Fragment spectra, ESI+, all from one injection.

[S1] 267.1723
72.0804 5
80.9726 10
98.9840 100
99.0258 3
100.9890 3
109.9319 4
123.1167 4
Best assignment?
Likely formula C12H27O4P ([M+H]+, ion C12H28O4P+). (p = 0.95). It comes off at 19.1 min.
Peak assignments: 98.9840 H4O4P+; 80.9726 H2O3P+
Ranked candidates for C12H27O4P [M+H]+: Tributyl phosphate, CCCCOP(=O)(OCCCC)OCCCC, p=0.30; Triisobutyl phosphate, CC(C)COP(=O)(OCC(C)C)OCC(C)C, p=0.11; none of these, p=0.59

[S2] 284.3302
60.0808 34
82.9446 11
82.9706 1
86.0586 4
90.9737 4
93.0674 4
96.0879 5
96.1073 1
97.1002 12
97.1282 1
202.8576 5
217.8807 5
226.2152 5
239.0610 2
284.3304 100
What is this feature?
Composition C19H42N+; not identified further. Class: Organonitrogen compounds. (p = 0.95). It comes off at 19.2 min.
Peak assignments: 284.3304 C19H42N+ precursor; 97.1002 C7H13+; 60.0808 C3H10N+

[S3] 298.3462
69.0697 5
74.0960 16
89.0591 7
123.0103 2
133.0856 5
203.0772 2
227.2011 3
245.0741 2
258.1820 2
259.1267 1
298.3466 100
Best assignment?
Composition C20H44N+; not identified further. Class: Organonitrogen compounds. (p = 1.00). It comes off at 19.6 min.
Peak assignments: 298.3466 C20H44N+ precursor; 74.0960 C4H12N+; 69.0697 C5H9+

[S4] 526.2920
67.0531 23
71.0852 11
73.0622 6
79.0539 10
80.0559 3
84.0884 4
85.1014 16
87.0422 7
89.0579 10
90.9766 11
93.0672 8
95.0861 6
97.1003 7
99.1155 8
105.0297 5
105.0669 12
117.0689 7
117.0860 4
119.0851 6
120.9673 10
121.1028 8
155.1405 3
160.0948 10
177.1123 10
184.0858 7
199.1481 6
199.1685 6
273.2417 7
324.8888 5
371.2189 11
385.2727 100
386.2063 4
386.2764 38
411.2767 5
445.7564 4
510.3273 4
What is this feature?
lysophosphatidylethanolamine; LPE 22:6; C27H44NO7P; [M+H]+. It comes off at 19.8 min.
Peak assignments: 385.2727 C25H37O3+; 273.2417 C16H33O3+; 199.1685 C12H23O2+; 199.1481 C15H19+; 120.9673 C2H2O4P+; 119.0851 C9H11+; 117.0689 C9H9+; 99.1155 C7H15+; 97.1003 C7H13+; 95.0861 C7H11+; 85.1014 C6H13+; 79.0539 C6H7+; 71.0852 C5H11+; 67.0531 C5H7+

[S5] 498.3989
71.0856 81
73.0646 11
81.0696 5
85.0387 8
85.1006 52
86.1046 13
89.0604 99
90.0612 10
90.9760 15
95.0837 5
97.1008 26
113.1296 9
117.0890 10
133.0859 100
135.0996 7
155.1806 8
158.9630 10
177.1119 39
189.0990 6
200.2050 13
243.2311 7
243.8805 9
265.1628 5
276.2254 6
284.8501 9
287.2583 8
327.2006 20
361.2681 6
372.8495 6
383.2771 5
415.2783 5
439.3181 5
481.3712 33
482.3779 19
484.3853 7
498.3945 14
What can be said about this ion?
Likely formula C25H52O8 ([M+NH4]+, ion C25H56NO8+). (p = 0.91). It comes off at 20.0 min.
Peak assignments: 498.3945 C25H56NO8+ precursor; 481.3712 C25H53O8+; 327.2006 C14H31O8+; 265.1628 C12H25O6+; 243.2311 C15H31O2+; 177.1119 C8H17O4+; 133.0859 C6H13O3+; 97.1008 C7H13+; 85.1006 C6H13+; 81.0696 C6H9+; 73.0646 C4H9O+; 71.0856 C5H11+
Ranked candidates for C25H52O8 [M+NH4]+: CCCCCCCCCCCOCCOCCOCCOCCOCCOCCOCCO, p=0.55; none of these, p=0.45

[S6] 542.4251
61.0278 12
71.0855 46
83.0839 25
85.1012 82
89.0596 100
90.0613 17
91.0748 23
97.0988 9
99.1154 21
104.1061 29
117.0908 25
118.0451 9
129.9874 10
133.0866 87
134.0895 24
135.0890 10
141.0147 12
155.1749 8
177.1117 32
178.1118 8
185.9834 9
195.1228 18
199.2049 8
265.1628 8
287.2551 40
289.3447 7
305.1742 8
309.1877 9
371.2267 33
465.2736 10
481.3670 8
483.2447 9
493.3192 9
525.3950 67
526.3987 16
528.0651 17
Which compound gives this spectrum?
Composition C27H60NO9+; not identified further. (p = 0.99). It comes off at 20.0 min.
Peak assignments: 525.3950 C27H57O9+; 371.2267 C16H35O9+; 265.1628 C12H25O6+; 199.2049 C13H27O+; 195.1228 C8H19O5+; 177.1117 C8H17O4+; 117.0908 C6H13O2+; 91.0748 C4H11O2+; 89.0596 C4H9O2+; 85.1012 C6H13+; 71.0855 C5H11+; 61.0278 C2H5O2+

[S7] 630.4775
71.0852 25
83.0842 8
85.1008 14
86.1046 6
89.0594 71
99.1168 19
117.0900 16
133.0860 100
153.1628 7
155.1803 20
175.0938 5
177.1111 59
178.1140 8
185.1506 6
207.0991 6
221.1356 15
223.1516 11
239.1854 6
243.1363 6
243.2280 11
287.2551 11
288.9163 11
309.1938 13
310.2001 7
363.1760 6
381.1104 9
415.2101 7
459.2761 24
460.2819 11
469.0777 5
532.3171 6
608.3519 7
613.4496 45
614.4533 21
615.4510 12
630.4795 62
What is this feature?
Likely formula C31H64O11 ([M+NH4]+, ion C31H68NO11+). Class: Organooxygen compounds. (p = 0.91). It comes off at 20.1 min.
Peak assignments: 630.4795 C31H68NO11+ precursor; 613.4496 C31H65O11+; 459.2761 C20H43O11+; 310.2001 C17H28NO4+; 309.1938 C17H27NO4+•; 243.1363 C16H19O2+; 177.1111 C8H17O4+; 153.1628 C11H21+; 133.0860 C6H13O3+; 117.0900 C6H13O2+; 99.1168 C7H15+; 89.0594 C4H9O2+; 85.1008 C6H13+; 71.0852 C5H11+
Ranked candidates for C31H64O11 [M+NH4]+: CCCCCCCCCCCOCCOCCOCCOCCOCCOCCOCCOCCOCCOCCO, p=0.48; none of these, p=0.52

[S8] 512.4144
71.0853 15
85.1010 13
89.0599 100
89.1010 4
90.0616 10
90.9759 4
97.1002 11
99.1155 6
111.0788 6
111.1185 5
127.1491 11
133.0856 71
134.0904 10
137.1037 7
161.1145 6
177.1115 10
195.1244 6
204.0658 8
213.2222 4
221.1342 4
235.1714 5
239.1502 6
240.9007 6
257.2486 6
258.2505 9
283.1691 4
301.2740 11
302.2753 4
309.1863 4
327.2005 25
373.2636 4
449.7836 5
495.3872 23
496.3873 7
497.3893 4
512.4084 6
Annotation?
Likely formula C26H54O8 ([M+NH4]+, ion C26H58NO8+). Class: Organooxygen compounds. (p = 0.81). It comes off at 20.9 min.
Peak assignments: 512.4084 C26H58NO8+ precursor; 495.3872 C26H55O8+; 327.2005 C14H31O8+; 177.1115 C8H17O4+; 133.0856 C6H13O3+; 99.1155 C7H15+; 97.1002 C7H13+; 89.0599 C4H9O2+; 85.1010 C6H13+; 71.0853 C5H11+
Ranked candidates for C26H54O8 [M+NH4]+: Dodecylheptaglycol, CCCCCCCCCCCCOCCOCCOCCOCCOCCOCCOCCO, p=0.38; CCCCCCOCCOCCOCCOCCOCCOCCOCCOCCCCCC, p=0.03; none of these, p=0.59

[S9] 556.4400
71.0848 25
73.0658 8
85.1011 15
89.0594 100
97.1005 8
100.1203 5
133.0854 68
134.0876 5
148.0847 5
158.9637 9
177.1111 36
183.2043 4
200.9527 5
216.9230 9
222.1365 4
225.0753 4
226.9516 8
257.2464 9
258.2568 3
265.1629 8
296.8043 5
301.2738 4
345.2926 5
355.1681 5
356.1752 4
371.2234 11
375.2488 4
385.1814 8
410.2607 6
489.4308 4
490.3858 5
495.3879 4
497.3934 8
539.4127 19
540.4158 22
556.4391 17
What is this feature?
Likely formula C28H58O9 ([M+NH4]+, ion C28H62NO9+). Class: Organooxygen compounds. (p = 0.96). It comes off at 20.9 min.
Peak assignments: 556.4391 C28H62NO9+ precursor; 539.4127 C28H59O9+; 301.2738 C18H37O3+; 265.1629 C12H25O6+; 257.2464 C16H33O2+; 177.1111 C8H17O4+; 133.0854 C6H13O3+; 97.1005 C7H13+; 89.0594 C4H9O2+; 85.1011 C6H13+; 71.0848 C5H11+
Ranked candidates for C28H58O9 [M+NH4]+: Octaethylene glycol monododecyl ether, CCCCCCCCCCCCOCCOCCOCCOCCOCCOCCOCCOCCO, p=0.49; CCCCCCOCCOCCOCCOCCOCCOCCOCCOCCOCCCCCC, p=0.04; none of these, p=0.47

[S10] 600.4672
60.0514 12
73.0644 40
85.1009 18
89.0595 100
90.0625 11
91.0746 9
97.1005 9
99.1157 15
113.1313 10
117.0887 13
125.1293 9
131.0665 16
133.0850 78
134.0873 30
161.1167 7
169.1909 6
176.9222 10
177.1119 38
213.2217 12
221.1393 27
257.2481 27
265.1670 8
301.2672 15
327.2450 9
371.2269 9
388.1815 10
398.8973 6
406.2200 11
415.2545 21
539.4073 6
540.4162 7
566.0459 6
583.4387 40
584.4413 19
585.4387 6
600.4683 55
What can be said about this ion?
Composition C30H66NO10+; not identified further. (p = 1.00). It comes off at 20.9 min.
Peak assignments: 600.4683 C30H66NO10+ precursor; 583.4387 C30H63O10+; 415.2545 C18H39O10+; 371.2269 C16H35O9+; 221.1393 C13H19NO2+•; 177.1119 C8H17O4+; 161.1167 C8H17O3+; 133.0850 C6H13O3+; 113.1313 C8H17+; 99.1157 C7H15+; 97.1005 C7H13+; 91.0746 C4H11O2+; 89.0595 C4H9O2+; 85.1009 C6H13+; 73.0644 C4H9O+

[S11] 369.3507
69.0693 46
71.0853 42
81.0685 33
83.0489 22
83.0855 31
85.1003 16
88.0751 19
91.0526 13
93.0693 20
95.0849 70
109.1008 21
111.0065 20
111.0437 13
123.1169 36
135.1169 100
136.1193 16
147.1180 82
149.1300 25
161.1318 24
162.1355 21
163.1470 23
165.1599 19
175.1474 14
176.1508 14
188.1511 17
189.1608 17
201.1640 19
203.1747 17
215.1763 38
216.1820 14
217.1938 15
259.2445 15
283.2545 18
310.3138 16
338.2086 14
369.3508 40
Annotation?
Composition C27H45+; not identified further. Class: Steroids and steroid derivatives. (p = 0.96). It comes off at 21.0 min.
Peak assignments: 369.3508 C27H45+ precursor; 217.1938 C16H25+; 201.1640 C15H21+; 175.1474 C13H19+; 163.1470 C12H19+; 161.1318 C12H17+; 135.1169 C10H15+; 123.1169 C9H15+; 109.1008 C8H13+; 95.0849 C7H11+; 93.0693 C7H9+; 85.1003 C6H13+; 83.0855 C6H11+; 71.0853 C5H11+; 69.0693 C5H9+

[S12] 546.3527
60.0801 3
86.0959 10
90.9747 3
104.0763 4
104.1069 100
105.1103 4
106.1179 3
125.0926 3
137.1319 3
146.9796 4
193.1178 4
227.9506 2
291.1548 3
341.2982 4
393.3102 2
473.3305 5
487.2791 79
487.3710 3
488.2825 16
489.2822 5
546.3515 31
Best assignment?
Composition C26H54NNaO7P+; not identified further. (p = 1.00). It comes off at 21.2 min.
Peak assignments: 546.3515 C26H54NNaO7P+ precursor; 487.2791 C23H45NaO7P+; 104.1069 C5H14NO+; 86.0959 C5H12N+

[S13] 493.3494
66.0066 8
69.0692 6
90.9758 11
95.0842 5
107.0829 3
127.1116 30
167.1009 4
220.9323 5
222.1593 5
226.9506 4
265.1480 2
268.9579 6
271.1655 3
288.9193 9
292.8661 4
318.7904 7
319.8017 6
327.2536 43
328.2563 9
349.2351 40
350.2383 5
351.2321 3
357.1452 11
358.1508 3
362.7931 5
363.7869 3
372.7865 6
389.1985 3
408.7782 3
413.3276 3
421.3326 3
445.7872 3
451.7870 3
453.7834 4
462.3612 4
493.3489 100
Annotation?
Tentative composition C27H50NaO6+. It comes off at 22.3 min.
Peak assignments: 493.3489 C27H50NaO6+ precursor; 349.2351 C19H34NaO4+; 327.2536 C19H35O4+; 127.1116 C8H15O+; 95.0842 C7H11+; 69.0692 C5H9+

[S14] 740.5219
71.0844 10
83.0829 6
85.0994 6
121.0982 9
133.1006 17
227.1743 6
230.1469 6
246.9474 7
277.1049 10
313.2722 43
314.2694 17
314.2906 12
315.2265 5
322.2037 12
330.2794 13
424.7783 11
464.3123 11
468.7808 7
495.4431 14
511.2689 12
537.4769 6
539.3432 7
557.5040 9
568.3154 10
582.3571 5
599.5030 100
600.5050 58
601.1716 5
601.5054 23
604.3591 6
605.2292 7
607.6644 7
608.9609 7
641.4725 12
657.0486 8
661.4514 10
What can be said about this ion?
[M+H]+ of PE 36:4, C41H74NO8P (rule-based lipid annotation). It comes off at 22.3 min.
Peak assignments: 599.5030 C39H67O4+; 568.3154 C30H49O8P+•; 557.5040 C34H70O3P+; 511.2689 C26H42NO7P+•; 495.4431 C34H57NO+•; 464.3123 C23H47NO6P+; 330.2794 C22H36NO+; 314.2694 C18H36NO3+; 313.2722 C19H37O3+; 133.1006 C10H13+; 71.0844 C5H11+

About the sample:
Sample origin: Homo sapiens
MS platform: 6540 Q-TOF LC/MS
Run details: time: 16 h; treatment: anti-CD3/CD28 antibodies; material: MAIT cells (CD161+ TCR Va7.2+), intracellular extract
Project: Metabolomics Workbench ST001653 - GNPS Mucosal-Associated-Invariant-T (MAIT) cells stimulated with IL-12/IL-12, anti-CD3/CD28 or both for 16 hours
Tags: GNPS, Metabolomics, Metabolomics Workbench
